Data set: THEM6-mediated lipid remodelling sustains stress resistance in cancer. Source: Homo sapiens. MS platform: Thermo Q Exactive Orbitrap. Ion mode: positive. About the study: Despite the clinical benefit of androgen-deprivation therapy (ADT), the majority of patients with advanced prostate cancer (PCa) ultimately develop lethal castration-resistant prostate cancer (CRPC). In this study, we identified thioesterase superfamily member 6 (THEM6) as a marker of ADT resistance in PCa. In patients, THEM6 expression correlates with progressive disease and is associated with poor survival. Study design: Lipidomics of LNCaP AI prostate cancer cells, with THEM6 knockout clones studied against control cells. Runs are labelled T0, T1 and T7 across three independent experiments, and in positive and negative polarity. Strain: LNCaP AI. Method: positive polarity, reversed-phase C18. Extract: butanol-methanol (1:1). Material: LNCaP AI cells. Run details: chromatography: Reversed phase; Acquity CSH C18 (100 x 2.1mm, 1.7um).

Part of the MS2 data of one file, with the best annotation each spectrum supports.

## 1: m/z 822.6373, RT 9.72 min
Mz 107.0584 Int 18
Mz 132.8908 Int 18
Mz 184.0735 Int 999 <C5H15NO4P+>
Mz 279.8929 Int 21
Mz 347.9232 Int 19
Mz 392.2841 Int 26
Mz 681.5767 Int 121
-> Lipid: PC O-40:5 (C48H88NO7P, [M+H]+).

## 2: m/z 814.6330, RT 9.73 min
Mz 86.0965 Int 22
Mz 184.0735 Int 999 <C5H15NO4P+>
Mz 814.6337 Int 29 <C46H89NO8P+ precursor>
-> [M+H]+ of PC 38:2, C46H88NO8P.

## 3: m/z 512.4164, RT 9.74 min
Mz 89.0599 Int 956 <C4H9O2+>
Mz 129.1244 Int 90
Mz 133.0863 Int 999 <C6H13O3+>
Mz 150.0630 Int 93
Mz 156.8918 Int 87
Mz 177.1125 Int 172 <C8H17O4+>
Mz 181.0567 Int 78
Mz 191.8154 Int 82
Mz 256.2636 Int 123 <C16H34NO+>
Mz 283.2613 Int 144
Mz 327.2020 Int 878 <C14H31O8+>
-> Ion C26H58NO8+, likely [M+NH4]+ of C26H54O8; structure open.
Ranked candidates for C26H54O8 [M+NH4]+: Dodecylheptaglycol, CCCCCCCCCCCCOCCOCCOCCOCCOCCOCCOCCO 0.30 | CCCCCCCCCCC(C)OCCOCCOCCOCCOCCOCCOCCO (in silico) 0.05 | not listed 0.65

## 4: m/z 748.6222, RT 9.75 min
Mz 73.0935 Int 11
Mz 86.0964 Int 15
Mz 184.0737 Int 999 <C5H15NO4P+>
Mz 185.0779 Int 11
Mz 591.0118 Int 12
Mz 606.5515 Int 16
Mz 607.5572 Int 185
-> Lipid: PC O-34:0 (C42H86NO7P, [M+H]+).

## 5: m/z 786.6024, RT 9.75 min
Mz 86.0965 Int 27
Mz 184.0736 Int 999 <C5H15NO4P+>
Mz 185.0774 Int 47
-> The ion is C44H85NO8P+.

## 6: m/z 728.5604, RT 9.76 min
Mz 122.8714 Int 99
Mz 135.1175 Int 91 <C10H15+>
Mz 216.1374 Int 87
Mz 337.2737 Int 999 <C21H37O3+>
Mz 339.2894 Int 590 <C21H39O3+>
Mz 365.3052 Int 417 <C23H41O3+>
Mz 390.2748 Int 112
Mz 392.2922 Int 211 <C20H43NO4P+>
Mz 400.2123 Int 102
Mz 604.6251 Int 95
-> The ion is C41H79NO7P+.

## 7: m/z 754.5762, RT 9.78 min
Mz 57.0702 Int 24
Mz 67.0545 Int 61 <C5H7+>
Mz 69.0337 Int 19
Mz 69.0701 Int 34
Mz 79.0544 Int 29
Mz 81.0700 Int 103 <C6H9+>
Mz 83.0856 Int 49 <C6H11+>
Mz 93.0702 Int 45 <C7H9+>
Mz 95.0857 Int 87 <C7H11+>
Mz 97.1013 Int 36
Mz 107.0858 Int 46 <C8H11+>
Mz 109.1013 Int 59 <C8H13+>
Mz 121.1013 Int 64 <C9H13+>
Mz 123.1168 Int 28
Mz 133.1011 Int 20
Mz 135.1167 Int 44 <C10H15+>
Mz 149.1328 Int 20
Mz 205.1958 Int 18
Mz 266.2843 Int 47 <C18H36N+>
Mz 279.2690 Int 46 <C19H35O+>
Mz 294.3159 Int 25
Mz 307.2982 Int 25
Mz 363.2896 Int 543 <C23H39O3+>
Mz 364.2614 Int 256 <C18H39NO4P+>
Mz 365.3045 Int 44 <C23H41O3+>
Mz 391.3210 Int 999 <C25H43O3+>
Mz 392.2922 Int 138 <C20H43NO4P+>
Mz 613.5580 Int 35
-> The ion is C43H81NO7P+.

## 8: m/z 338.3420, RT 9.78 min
Mz 57.0703 Int 116 <C4H9+>
Mz 69.0701 Int 137 <C5H9+>
Mz 71.0857 Int 130 <C5H11+>
Mz 81.0700 Int 116 <C6H9+>
Mz 83.0857 Int 216 <C6H11+>
Mz 85.1014 Int 81 <C6H13+>
Mz 86.0601 Int 33 <C4H8NO+>
Mz 95.0856 Int 134 <C7H11+>
Mz 97.0651 Int 60 <C6H9O+>
Mz 97.1013 Int 231 <C7H13+>
Mz 100.0756 Int 38 <C5H10NO+>
Mz 109.1013 Int 129 <C8H13+>
Mz 111.0804 Int 37 <C7H11O+>
Mz 111.1168 Int 176 <C8H15+>
Mz 114.0913 Int 97 <C6H12NO+>
Mz 121.1012 Int 67 <C9H13+>
Mz 123.1168 Int 81 <C9H15+>
Mz 125.1323 Int 78 <C9H17+>
Mz 128.1071 Int 101 <C7H14NO+>
Mz 135.1169 Int 105 <C10H15+>
Mz 149.1329 Int 125 <C11H17+>
Mz 156.1383 Int 34 <C9H18NO+>
Mz 163.1483 Int 97 <C12H19+>
Mz 177.1633 Int 38 <C13H21+>
Mz 226.2169 Int 35 <C14H28NO+>
Mz 303.3044 Int 339 <C22H39+ (H2O + NH3 lost)>
Mz 321.3149 Int 311 <C22H41O+ (NH3 lost)>
Mz 338.3417 Int 999 <C22H44NO+ precursor>
-> [M+H]+ of FA 22:1 amide, C22H43NO; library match, given at the level the spectrum supports.

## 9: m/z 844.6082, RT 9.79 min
Mz 69.0702 Int 36
Mz 81.9685 Int 37
Mz 88.1124 Int 79 <C5H14N+>
Mz 95.0856 Int 54 <C7H11+>
Mz 108.9850 Int 44
Mz 151.1127 Int 51 <C10H15O+>
Mz 184.0739 Int 286
Mz 185.0788 Int 51
Mz 321.3134 Int 48
Mz 323.2874 Int 43
Mz 368.9347 Int 47
Mz 659.5995 Int 999 <C43H79O4+>
-> Lipid: PS 40:2 (C46H86NO10P, [M+H]+). Sum composition; the individual chains are not resolved.

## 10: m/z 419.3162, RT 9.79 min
Mz 57.0703 Int 352 <C4H9+>
Mz 71.0858 Int 687 <C5H11+>
Mz 85.1013 Int 538 <C6H13+>
Mz 107.0487 Int 34
Mz 112.0342 Int 34
Mz 121.8584 Int 32
Mz 125.1677 Int 40
Mz 149.0236 Int 999 <C8H5O3+>
Mz 155.0107 Int 39
Mz 207.0988 Int 75
Mz 305.0452 Int 37
-> Best formula C26H42O4 as [M+H]+; not identified further.

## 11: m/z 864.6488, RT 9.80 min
Mz 184.0737 Int 999 <C5H15NO4P+>
Mz 220.8437 Int 19
Mz 506.5138 Int 21
Mz 716.3714 Int 22
Mz 864.6368 Int 26
-> Ion C50H91NO8P+, likely [M+H]+ of C50H90NO8P; structure open.

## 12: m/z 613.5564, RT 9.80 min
Mz 67.0547 Int 274 <C5H7+>
Mz 69.0336 Int 189 <C4H5O+>
Mz 81.0701 Int 710 <C6H9+>
Mz 83.0853 Int 264 <C6H11+>
Mz 93.0700 Int 336 <C7H9+>
Mz 95.0856 Int 254 <C7H11+>
Mz 97.0650 Int 179 <C6H9O+>
Mz 107.0862 Int 276 <C8H11+>
Mz 121.1015 Int 258 <C9H13+>
Mz 135.1172 Int 290 <C10H15+>
Mz 149.1315 Int 173
Mz 169.9861 Int 154
Mz 279.2681 Int 999 <C19H35O+>
-> The ion is C41H73O3+. Another ion of the same compound would help confirm this.

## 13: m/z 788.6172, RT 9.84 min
Mz 86.0965 Int 19
Mz 184.0736 Int 999 <C5H15NO4P+>
Mz 185.0772 Int 18
Mz 788.6169 Int 25 <C44H87NO8P+ precursor>
-> Ion C44H87NO8P+, likely [M+H]+ of C44H86NO8P; structure open. Likely class: Glycerophospholipids.

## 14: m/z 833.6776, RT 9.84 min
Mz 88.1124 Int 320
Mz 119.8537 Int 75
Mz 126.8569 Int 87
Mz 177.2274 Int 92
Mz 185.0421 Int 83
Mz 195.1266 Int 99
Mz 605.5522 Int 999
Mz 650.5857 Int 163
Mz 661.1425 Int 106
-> No confident match or formula.

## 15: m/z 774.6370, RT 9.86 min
Mz 69.0700 Int 11
Mz 83.0860 Int 12
Mz 86.0965 Int 12
Mz 184.0736 Int 999 <C5H15NO4P+>
Mz 185.0761 Int 10
Mz 294.2867 Int 17
Mz 631.5619 Int 31
Mz 632.5712 Int 72
Mz 633.5739 Int 464
Mz 774.6332 Int 34 <C44H89NO7P+ precursor>
-> ether phosphatidylcholine; PC O-36:1; C44H88NO7P; [M+H]+.

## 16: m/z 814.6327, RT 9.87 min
Mz 86.0965 Int 21
Mz 124.9998 Int 10
Mz 184.0735 Int 999 <C5H15NO4P+>
Mz 814.6349 Int 27 <C46H89NO8P+ precursor>
-> Ion C46H89NO8P+, likely [M+H]+ of C46H88NO8P; structure open.

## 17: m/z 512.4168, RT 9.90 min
Mz 59.0607 Int 69
Mz 89.0599 Int 701 <C4H9O2+>
Mz 133.0859 Int 999 <C6H13O3+>
Mz 177.1126 Int 311 <C8H17O4+>
Mz 179.2181 Int 67
Mz 214.8561 Int 69
Mz 256.2637 Int 293 <C16H34NO+>
Mz 283.2642 Int 103
Mz 327.2016 Int 833 <C14H31O8+>
Mz 468.7541 Int 75
-> The ion is C26H58NO8+.

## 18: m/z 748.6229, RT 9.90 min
Mz 81.0697 Int 11
Mz 184.0735 Int 999 <C5H15NO4P+>
Mz 250.9982 Int 12
Mz 265.2531 Int 14
Mz 605.5453 Int 49
Mz 606.5518 Int 79
Mz 607.5584 Int 535
Mz 748.6169 Int 27 <C42H87NO7P+ precursor>
-> ether phosphatidylcholine; PC O-34:0; C42H86NO7P; [M+H]+.

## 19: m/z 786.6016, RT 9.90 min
Mz 86.0965 Int 18
Mz 184.0735 Int 999 <C5H15NO4P+>
Mz 185.0772 Int 81
-> The ion is C44H85NO8P+.

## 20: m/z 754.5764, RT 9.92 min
Mz 57.0702 Int 47 <C4H9+>
Mz 67.0546 Int 65 <C5H7+>
Mz 81.0699 Int 58 <C6H9+>
Mz 83.0854 Int 66 <C6H11+>
Mz 91.9160 Int 57
Mz 95.0859 Int 158 <C7H11+>
Mz 97.0649 Int 52 <C6H9O+>
Mz 106.8743 Int 60
Mz 109.1013 Int 70 <C8H13+>
Mz 121.1012 Int 65 <C9H13+>
Mz 135.1164 Int 59 <C10H15+>
Mz 194.2067 Int 50
Mz 266.2851 Int 75 <C18H36N+>
Mz 271.2419 Int 77 <C20H31+>
Mz 363.2890 Int 885 <C23H39O3+>
Mz 364.2598 Int 228 <C22H36O4+•>
Mz 391.3216 Int 999 <C25H43O3+>
Mz 392.2903 Int 270
Mz 432.8766 Int 49
Mz 538.2482 Int 54
Mz 583.6334 Int 53
Mz 608.9717 Int 54
Mz 621.3122 Int 58
-> The ion is C43H81NO7P+.
